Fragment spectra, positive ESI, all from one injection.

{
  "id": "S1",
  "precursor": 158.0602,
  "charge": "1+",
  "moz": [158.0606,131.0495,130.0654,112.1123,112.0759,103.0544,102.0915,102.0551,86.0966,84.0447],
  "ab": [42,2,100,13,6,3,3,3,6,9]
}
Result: Ion formula C10H8NO+; adduct and structure open. tR 14.0 min.
Peaks: 130.0654 C9H8N+ (CO lost); 158.0606 precursor
Possible structures for C10H9NO2 [M+H-H2O]+ (probability): Indole-3-acetic acid, O=C(O)Cc1c[nH]c2ccccc12: 30%; other: 70%

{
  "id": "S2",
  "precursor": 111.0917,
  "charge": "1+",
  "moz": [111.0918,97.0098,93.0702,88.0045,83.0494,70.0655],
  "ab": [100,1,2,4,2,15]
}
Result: Ion formula C6H11N2+; adduct and structure open. tR 15.4 min.
Peaks: 70.0655 C4H8N+ (C2H3N lost); 111.0918 precursor

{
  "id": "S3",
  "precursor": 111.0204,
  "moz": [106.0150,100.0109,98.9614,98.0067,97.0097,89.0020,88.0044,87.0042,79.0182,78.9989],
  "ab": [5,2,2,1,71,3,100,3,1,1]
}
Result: Not annotated. tR 15.5 min.

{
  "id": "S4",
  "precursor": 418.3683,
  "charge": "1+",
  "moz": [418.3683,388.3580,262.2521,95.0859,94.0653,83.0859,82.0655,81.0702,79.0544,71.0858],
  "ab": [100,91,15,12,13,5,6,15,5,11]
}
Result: Ion formula C27H48NO2+; adduct and structure open. Class: Sphingolipids. tR 14.4 min.
Peaks: 71.0858 C5H11+; 79.0544 C6H7+; 81.0702 C6H9+; 82.0655 C5H8N+; 83.0859 C6H11+; 94.0653 C6H8N+; 95.0859 C7H11+; 388.3580 C26H46NO+ (CH2O lost); 418.3683 precursor

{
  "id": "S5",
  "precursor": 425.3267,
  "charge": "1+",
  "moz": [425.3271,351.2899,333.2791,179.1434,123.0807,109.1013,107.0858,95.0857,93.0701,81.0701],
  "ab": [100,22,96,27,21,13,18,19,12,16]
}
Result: Likely formula C25H44O5 ([M+H]+, ion C25H45O5+). Class: Fatty Acyls. tR 14.1 min.
Peaks: 81.0701 C6H9+; 93.0701 C7H9+; 95.0857 C7H11+; 107.0858 C8H11+; 109.1013 C8H13+; 123.0807 C8H11O+; 179.1434 C12H19O+; 333.2791 C22H37O2+ (C3H8O3 lost); 351.2899 C22H39O3+ (C3H6O2 lost); 425.3271 precursor
Possible structures for C25H44O5 [M+H]+ (probability): CCCCCc1oc(CCCCCCCCCCC(=O)OCC(O)CO)c(C)c1C (in silico): 8%; CCCCCc1oc(CCCCCCCCCCC(=O)OC(CO)CO)c(C)c1C (in silico): 3%; other: 89%

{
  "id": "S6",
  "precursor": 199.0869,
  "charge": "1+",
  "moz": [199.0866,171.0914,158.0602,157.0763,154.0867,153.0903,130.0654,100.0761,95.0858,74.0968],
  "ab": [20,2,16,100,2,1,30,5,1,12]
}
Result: Ion formula C12H11N2O+; adduct and structure open. tR 14.4 min.
Peaks: 130.0654 C9H8N+ (C3H3NO lost); 157.0763 C10H9N2+ (C2H2O lost); 158.0602 C10H8NO+ (C2H3N lost); 199.0866 precursor
Possible structures for C12H10N2O [M+H]+ (probability): Pimprinine, Cc1ncc(-c2c[nH]c3ccccc23)o1: 34%; other: 66%

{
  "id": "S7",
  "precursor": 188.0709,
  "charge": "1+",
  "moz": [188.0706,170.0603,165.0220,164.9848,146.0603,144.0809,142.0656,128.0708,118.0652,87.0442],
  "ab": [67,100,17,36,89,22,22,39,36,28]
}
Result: Ion formula C11H10NO2+; adduct and structure open. tR 14.1 min.
Peaks: 118.0652 C8H8N+ (C3H2O2 lost); 142.0656 C10H8N+ (CH2O2 lost); 144.0809 C10H10N+ (CO2 lost); 146.0603 C9H8NO+ (C2H2O lost); 170.0603 C11H8NO+ (H2O lost); 188.0706 precursor

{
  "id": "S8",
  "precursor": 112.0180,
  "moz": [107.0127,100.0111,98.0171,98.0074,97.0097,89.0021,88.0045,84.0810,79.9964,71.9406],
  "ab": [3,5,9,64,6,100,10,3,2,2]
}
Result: Unknown. tR 15.5 min.

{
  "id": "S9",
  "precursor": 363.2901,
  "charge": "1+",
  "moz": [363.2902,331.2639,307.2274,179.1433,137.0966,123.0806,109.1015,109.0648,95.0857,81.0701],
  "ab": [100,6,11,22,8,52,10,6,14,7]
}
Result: Likely formula C23H38O3 ([M+H]+, ion C23H39O3+). tR 14.0 min.
Peaks: 81.0701 C6H9+; 95.0857 C7H11+; 109.0648 C7H9O+; 109.1015 C8H13+; 123.0806 C8H11O+; 137.0966 C9H13O+; 179.1433 C12H19O+; 307.2274 C19H31O3+ (C4H8 lost); 331.2639 C22H35O2+ (CH4O lost); 363.2902 precursor
Possible structures for C23H38O3 [M+H]+ (probability): methyl 11-(3,4-dimethyl-5-pentylfuran-2-yl)undec-10-enoate, CCCCCc1oc(C=CCCCCCCCCC(=O)OC)c(C)c1C: 29%; other: 71%

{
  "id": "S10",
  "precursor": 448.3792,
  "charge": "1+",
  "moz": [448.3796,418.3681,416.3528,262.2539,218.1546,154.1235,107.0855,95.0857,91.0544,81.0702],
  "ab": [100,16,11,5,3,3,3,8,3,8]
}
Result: Ion formula probably C28H50NO3+. tR 14.8 min.
Peaks: 81.0702 C6H9+; 91.0544 C7H7+; 95.0857 C7H11+; 107.0855 C8H11+; 154.1235 C9H16NO+; 218.1546 C14H20NO+; 262.2539 C18H32N+; 416.3528 C27H46NO2+ (CH4O lost); 418.3681 C27H48NO2+ (CH2O lost); 448.3796 precursor

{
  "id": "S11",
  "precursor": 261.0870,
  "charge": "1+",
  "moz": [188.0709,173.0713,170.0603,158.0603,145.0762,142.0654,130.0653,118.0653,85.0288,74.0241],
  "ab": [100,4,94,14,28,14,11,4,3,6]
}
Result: Ion formula probably C13H13N2O4+. tR 15.6 min.
Peaks: 74.0241 C2H4NO2+; 130.0653 C9H8N+; 142.0654 C10H8N+; 145.0762 C9H9N2+; 158.0603 C10H8NO+; 170.0603 C11H8NO+ (C2H5NO3 lost); 188.0709 C11H10NO2+ (C2H3NO2 lost)
Possible structures for C13H12N2O4 [M+H]+ (probability): O=C(O)C1Cc2c([nH]c3ccccc23)C(C(=O)O)N1: 38%; O=CC(=O)NC(Cc1c[nH]c2ccccc12)C(=O)O (in silico): 4%; other: 58%

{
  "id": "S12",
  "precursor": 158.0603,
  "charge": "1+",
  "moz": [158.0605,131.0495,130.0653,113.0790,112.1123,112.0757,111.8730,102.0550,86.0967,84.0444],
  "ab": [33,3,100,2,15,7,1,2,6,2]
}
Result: Ion formula C10H8NO+; adduct and structure open. tR 15.2 min.
Peaks: 130.0653 C9H8N+ (CO lost); 158.0605 precursor
Possible structures for C10H9NO2 [M+H-H2O]+ (probability): Indole-3-acetic acid, O=C(O)Cc1c[nH]c2ccccc12: 30%; other: 70%

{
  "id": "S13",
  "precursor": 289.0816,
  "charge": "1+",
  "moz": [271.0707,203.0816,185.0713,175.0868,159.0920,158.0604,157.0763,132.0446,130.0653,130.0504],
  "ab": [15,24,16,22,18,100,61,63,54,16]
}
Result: Ion formula C14H13N2O5+; adduct and structure open. tR 14.0 min.
Peaks: 130.0504 C5H8NO3+; 130.0653 C9H8N+; 132.0446 C8H6NO+; 157.0763 C10H9N2+; 158.0604 C10H8NO+; 159.0920 C10H11N2+; 175.0868 C10H11N2O+; 185.0713 C11H9N2O+; 203.0816 C11H11N2O2+ (C3H2O3 lost); 271.0707 C14H11N2O4+ (H2O lost)

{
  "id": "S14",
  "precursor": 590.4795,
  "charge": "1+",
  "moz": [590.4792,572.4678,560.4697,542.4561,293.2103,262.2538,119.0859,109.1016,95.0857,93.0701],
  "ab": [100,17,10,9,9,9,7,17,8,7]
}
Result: Ion formula C36H64NO5+; adduct and structure open. tR 14.7 min.
Peaks: 93.0701 C7H9+; 95.0857 C7H11+; 109.1016 C8H13+; 119.0859 C9H11+; 262.2538 C18H32N+; 293.2103 C18H29O3+; 542.4561 C35H60NO3+ (CH4O2 lost); 560.4697 C35H62NO4+ (CH2O lost); 572.4678 C36H62NO4+ (H2O lost); 590.4792 precursor

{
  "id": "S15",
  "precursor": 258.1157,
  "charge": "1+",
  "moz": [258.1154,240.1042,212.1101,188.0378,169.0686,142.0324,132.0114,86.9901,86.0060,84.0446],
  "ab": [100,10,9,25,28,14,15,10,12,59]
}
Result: Ion formula C12H20NO3S+; adduct and structure open. Class: Carboxylic acids and derivatives. tR 14.0 min.
Peaks: 84.0446 C4H6NO+; 86.0060 C3H4NS+; 86.9901 C3H3OS+; 132.0114 C4H6NO2S+; 142.0324 C6H8NOS+; 169.0686 C9H13OS+ (C3H7NO2 lost); 188.0378 C7H10NO3S+ (C5H10 lost); 212.1101 C11H18NOS+ (CH2O2 lost); 258.1154 precursor

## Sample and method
Species: Solanum lycopersicum
MS platform: Q Exactive
Preparation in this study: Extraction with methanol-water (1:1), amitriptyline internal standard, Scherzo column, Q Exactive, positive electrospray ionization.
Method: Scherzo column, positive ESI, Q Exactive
Material: Endocarp
Extract: methanol-water (1:1)
Dataset: Tomato Endophyte Positive Mode
Accession: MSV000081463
